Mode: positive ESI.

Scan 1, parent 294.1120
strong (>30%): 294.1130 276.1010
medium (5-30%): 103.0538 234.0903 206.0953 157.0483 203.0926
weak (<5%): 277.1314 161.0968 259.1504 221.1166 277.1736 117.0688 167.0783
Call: [M+H]+ of C18H15NO3. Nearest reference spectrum oxaprozin, c1(-c2nc(CCC(=O)O)oc2-c2ccccc2)ccccc1; the fit is partial, so an isomer is as likely. (Organoheterocyclic compounds > Azoles). tR 24 s.
Peak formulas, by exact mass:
294.1130 C18H16NO3+ (precursor)
276.1010 C18H14NO2+
234.0903 C16H12NO+
206.0953 C15H12N+
117.0688 C9H9+
103.0538 C8H7+

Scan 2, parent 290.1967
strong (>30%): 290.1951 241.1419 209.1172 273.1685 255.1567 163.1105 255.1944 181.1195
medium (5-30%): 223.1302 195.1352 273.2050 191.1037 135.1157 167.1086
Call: C14H28NO5+; most likely C14H24O5 as [M+NH4]+. No structure assigned. tR 30 s.
Peak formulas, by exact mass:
290.1951 C14H28NO5+ (precursor)
273.1685 C14H25O5+
241.1419 C13H21O4+
209.1172 C12H17O3+
163.1105 C11H15O+
135.1157 C10H15+
Possible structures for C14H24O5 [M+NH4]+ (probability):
dimethyl 2-acetyldecanedioate, COC(=O)CCCCCCCC(C(C)=O)C(=O)OC (0.16)
dimethyl 4-oxododecanedioate, COC(=O)CCCCCCCC(=O)CCC(=O)OC (0.07)
COC(=O)CCCCCCCCC(=O)CC(=O)OC (in silico) (0.03)
other (0.74)

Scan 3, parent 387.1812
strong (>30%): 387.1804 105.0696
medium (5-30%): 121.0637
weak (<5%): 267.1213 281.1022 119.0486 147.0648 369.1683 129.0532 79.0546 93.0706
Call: Ion formula C22H27O6+; adduct and structure open. tR 31 s.
Peak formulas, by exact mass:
387.1804 C22H27O6+ (precursor)
267.1213 C14H19O5+
121.0637 C8H9O+
105.0696 C8H9+

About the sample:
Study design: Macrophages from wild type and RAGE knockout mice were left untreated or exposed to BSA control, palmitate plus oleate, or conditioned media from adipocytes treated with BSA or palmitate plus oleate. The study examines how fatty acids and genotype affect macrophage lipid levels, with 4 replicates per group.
Run type: pooled QC
Method: QTOF positive mode
Project: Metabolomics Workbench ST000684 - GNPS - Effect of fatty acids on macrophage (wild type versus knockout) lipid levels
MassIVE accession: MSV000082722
